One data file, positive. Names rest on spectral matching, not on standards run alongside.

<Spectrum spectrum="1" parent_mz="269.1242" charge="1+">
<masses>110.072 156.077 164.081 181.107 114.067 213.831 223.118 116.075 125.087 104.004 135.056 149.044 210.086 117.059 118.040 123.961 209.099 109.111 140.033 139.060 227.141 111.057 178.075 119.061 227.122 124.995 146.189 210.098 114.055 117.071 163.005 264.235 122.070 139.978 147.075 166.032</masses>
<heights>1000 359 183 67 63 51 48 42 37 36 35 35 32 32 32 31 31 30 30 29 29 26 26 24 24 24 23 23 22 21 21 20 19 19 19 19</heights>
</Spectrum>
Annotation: Tentative: N-Acetyl-L-carnosine (C11H16N4O4, [M+H]+), CC(=O)NCCC(=O)NC(Cc1cnc[nH]1)C(=O)O, or a close isomer. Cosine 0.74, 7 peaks. Eluted at 47 s. Energy setting: 15.
Fragment ions: 223.118 = C10H15N4O2+ (CH2O2 lost); 210.086 = C9H12N3O3+ (C2H5NO lost); 181.107 = C8H13N4O+ (C3H4O3 lost); 164.081 = C8H10N3O+; 156.077 = C6H10N3O2+; 114.055 = C5H8NO2+; 110.072 = C5H8N3+

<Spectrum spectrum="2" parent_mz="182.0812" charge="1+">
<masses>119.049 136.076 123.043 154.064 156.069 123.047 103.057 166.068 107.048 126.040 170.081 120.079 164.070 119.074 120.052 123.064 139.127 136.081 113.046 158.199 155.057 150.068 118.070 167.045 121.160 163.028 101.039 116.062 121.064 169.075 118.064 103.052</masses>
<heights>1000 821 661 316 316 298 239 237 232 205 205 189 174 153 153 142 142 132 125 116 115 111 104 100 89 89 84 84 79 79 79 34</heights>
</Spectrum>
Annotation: Composition C9H12NO3+; not identified further. Eluted at 65 s. Energy setting: 15.
Fragment ions: 164.070 = C9H10NO2+ (H2O lost); 136.076 = C8H10NO+ (CH2O2 lost); 123.043 = C7H7O2+ (C2H5NO lost); 121.064 = C8H9O+ (CH3NO2 lost); 119.049 = C8H7O+ (CH5NO2 lost); 118.064 = C8H8N+ (CH2O2 + H2O lost); 107.048 = C7H7O+ (C2H5NO2 lost); 101.039 = C8H5+ (CH7NO3 lost)
Structure candidates for C9H11NO3 [M+H]+, most likely first: Tyrosine, NC(Cc1ccc(O)cc1)C(=O)O 0.32; o-Tyrosine, NC(Cc1ccccc1O)C(=O)O 0.22; 3-Hydroxyphenylalanine, NC(Cc1cccc(O)c1)C(=O)O 0.05; something else 0.41

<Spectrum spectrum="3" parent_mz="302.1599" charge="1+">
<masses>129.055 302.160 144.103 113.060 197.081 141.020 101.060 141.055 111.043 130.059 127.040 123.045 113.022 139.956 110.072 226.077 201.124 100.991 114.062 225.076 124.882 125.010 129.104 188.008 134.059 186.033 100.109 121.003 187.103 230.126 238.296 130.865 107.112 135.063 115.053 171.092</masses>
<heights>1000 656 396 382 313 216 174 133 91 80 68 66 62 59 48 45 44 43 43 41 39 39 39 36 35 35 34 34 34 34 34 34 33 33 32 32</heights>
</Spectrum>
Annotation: Composition C14H24NO6+; not identified further. Eluted at 108 s. Energy setting: 15.
Fragment ions: 302.160 = C14H24NO6+ precursor; 225.076 = C11H13O5+ (C3H11NO lost); 197.081 = C10H13O4+; 144.103 = C7H14NO2+; 141.055 = C7H9O3+; 141.020 = C6H5O4+; 129.055 = C6H9O3+; 127.040 = C6H7O3+; 123.045 = C7H7O2+; 113.060 = C6H9O2+; 113.022 = C5H5O3+; 111.043 = C6H7O2+; 101.060 = C5H9O2+

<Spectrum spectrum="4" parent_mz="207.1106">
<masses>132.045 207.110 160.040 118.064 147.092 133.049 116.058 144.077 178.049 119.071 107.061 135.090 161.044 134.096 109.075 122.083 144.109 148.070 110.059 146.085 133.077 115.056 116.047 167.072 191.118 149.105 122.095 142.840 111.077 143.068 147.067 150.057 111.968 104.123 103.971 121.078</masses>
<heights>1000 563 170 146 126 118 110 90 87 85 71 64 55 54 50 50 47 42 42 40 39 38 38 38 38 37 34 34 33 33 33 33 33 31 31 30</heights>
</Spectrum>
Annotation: No confident match or formula. Eluted at 117 s. Energy setting: 15.

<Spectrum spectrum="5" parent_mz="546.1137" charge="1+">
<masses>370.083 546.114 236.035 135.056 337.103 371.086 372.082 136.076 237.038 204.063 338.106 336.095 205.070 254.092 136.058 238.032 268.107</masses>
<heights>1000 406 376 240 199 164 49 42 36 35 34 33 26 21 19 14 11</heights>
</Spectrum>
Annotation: Ion C22H23F3N3O8S+, likely [M+H]+ of C22H22F3N3O8S; structure open. Eluted at 170 s. Energy setting: 15.
Structure candidates for C22H22F3N3O8S [M+H]+, most likely first: Cc1c(OCC(F)(F)F)ccnc1CSc1nc2ccc(OC3OC(C(=O)O)C(O)C(O)C3O)cc2[nH]1 0.45; Cc1c(OCC(F)(F)F)ccnc1CSc1nc2c(OC3OC(C(=O)O)C(O)C(O)C3O)cccc2[nH]1 (in silico) 0.04; Cc1c(OCC(F)(F)F)ccnc1CSc1nc2c(O)cccc2n1C1OC(C(=O)O)C(O)C(O)C1O (in silico) 0.03; something else 0.48

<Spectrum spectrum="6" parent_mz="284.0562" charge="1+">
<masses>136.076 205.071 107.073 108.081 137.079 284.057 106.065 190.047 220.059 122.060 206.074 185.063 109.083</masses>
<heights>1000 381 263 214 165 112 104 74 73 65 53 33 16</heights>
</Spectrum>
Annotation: Ion C10H13F3NO3S+, likely [M+H]+ of C10H12F3NO3S; structure open. Class: Pyridines and derivatives. Eluted at 275 s. Energy setting: 15.
Fragment ions: 284.057 = C10H13F3NO3S+ precursor; 190.047 = C8H7F3NO+ (C2H6O2S lost); 106.065 = C7H8N+
Structure candidates for C10H12F3NO3S [M+H]+, most likely first: Cc1c(OCC(F)(F)F)ccnc1CS(C)(=O)=O 0.44; Cc1c(OCC(F)(F)F)ccnc1CS(=O)CO 0.08; something else 0.48

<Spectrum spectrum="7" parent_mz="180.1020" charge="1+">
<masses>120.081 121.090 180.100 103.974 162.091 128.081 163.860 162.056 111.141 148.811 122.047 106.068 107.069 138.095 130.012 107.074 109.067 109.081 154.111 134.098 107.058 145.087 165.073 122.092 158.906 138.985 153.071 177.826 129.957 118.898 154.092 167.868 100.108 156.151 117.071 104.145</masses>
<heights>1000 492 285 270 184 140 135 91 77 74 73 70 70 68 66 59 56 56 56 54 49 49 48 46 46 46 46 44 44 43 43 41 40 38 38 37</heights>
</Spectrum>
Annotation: Composition C10H14NO2+; not identified further. Eluted at 348 s. Energy setting: 15.
Fragment ions: 180.100 = C10H14NO2+ precursor; 162.091 = C10H12NO+ (H2O lost); 134.098 = C9H12N+ (CH2O2 lost); 120.081 = C8H10N+ (C2H4O2 lost)

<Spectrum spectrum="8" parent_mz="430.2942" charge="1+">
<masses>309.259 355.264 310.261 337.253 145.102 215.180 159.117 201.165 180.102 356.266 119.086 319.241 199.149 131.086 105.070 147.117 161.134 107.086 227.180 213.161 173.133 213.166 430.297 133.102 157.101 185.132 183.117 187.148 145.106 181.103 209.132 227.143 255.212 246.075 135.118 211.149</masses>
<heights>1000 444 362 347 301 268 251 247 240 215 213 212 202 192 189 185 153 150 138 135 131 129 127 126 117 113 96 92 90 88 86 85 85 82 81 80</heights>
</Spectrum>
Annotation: Composition C26H40NO4+; not identified further. Class: Steroids and steroid derivatives. Eluted at 403 s. Energy setting: 15.
Fragment ions: 430.297 = C26H40NO4+ precursor; 355.264 = C24H35O2+ (C2H5NO2 lost); 337.253 = C24H33O+ (C2H7NO3 lost); 319.241 = C24H31+; 309.259 = C23H33+; 255.212 = C19H27+; 246.075 = C13H12NO4+; 227.180 = C17H23+; 227.143 = C16H19O+; 215.180 = C16H23+; 211.149 = C16H19+; 209.132 = C16H17+; 201.165 = C15H21+; 199.149 = C15H19+; 187.148 = C14H19+; 185.132 = C14H17+; 183.117 = C14H15+; 180.102 = C10H14NO2+; 173.133 = C13H17+; 161.134 = C12H17+; 159.117 = C12H15+; 157.101 = C12H13+; 147.117 = C11H15+; 145.102 = C11H13+; 135.118 = C10H15+; 133.102 = C10H13+; 131.086 = C10H11+; 119.086 = C9H11+; 107.086 = C8H11+; 105.070 = C8H9+

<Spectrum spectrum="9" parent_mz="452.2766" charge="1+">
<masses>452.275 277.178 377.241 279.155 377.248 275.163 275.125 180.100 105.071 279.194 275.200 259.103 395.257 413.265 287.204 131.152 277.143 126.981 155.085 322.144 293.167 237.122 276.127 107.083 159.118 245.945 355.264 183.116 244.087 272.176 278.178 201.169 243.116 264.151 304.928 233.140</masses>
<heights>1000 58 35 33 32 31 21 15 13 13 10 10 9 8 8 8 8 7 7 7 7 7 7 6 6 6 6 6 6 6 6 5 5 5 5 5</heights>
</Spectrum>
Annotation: Composition C26H39NNaO4+; not identified further. Another ion of the same compound would help confirm this. Eluted at 404 s. Energy setting: 15.
Fragment ions: 452.275 = C26H39NNaO4+ precursor; 413.265 = C24H38NaO4+ (C2HN lost); 322.144 = C18H21NNaO3+; 279.155 = C14H24NaO4+; 275.125 = C14H20NaO4+; 183.116 = C14H15+; 180.100 = C8H15NNaO2+; 159.118 = C12H15+; 155.085 = C12H11+; 105.071 = C8H9+

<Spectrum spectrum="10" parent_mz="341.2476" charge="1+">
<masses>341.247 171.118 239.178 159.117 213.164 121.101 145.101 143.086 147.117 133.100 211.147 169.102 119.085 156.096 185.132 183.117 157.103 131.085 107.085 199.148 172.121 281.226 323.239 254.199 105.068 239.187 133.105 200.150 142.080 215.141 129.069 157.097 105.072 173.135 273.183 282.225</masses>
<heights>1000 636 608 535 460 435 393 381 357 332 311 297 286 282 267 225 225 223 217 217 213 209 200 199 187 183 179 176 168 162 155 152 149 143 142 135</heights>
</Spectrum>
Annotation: Composition C23H33O2+; not identified further. Eluted at 424 s. Energy setting: 15.
Fragment ions: 341.247 = C23H33O2+ precursor; 323.239 = C23H31O+ (H2O lost); 281.226 = C21H29+ (C2H4O2 lost); 273.183 = C18H25O2+ (C5H8 lost); 239.178 = C18H23+; 215.141 = C15H19O+; 213.164 = C16H21+; 211.147 = C16H19+; 199.148 = C15H19+; 185.132 = C14H17+; 183.117 = C14H15+; 171.118 = C13H15+; 169.102 = C13H13+; 159.117 = C12H15+; 147.117 = C11H15+; 145.101 = C11H13+; 143.086 = C11H11+; 133.100 = C10H13+; 131.085 = C10H11+; 129.069 = C10H9+; 121.101 = C9H13+; 119.085 = C9H11+; 107.085 = C8H11+
Structure candidates for C23H36O4 [M+H-2H2O]+, most likely first: Nor-3k, 7a-COOH, CC(CC(=O)O)C1CCC2C3C(O)CC4CC(=O)CCC4(C)C3CCC12C 0.46; CC(CC(=O)O)C1CCC2C3C=CC4CC(O)CCC4(C)C3CC(O)C12C 0.15; something else 0.39

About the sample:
Mass spectrometer: Waters SYNAPT G2-S
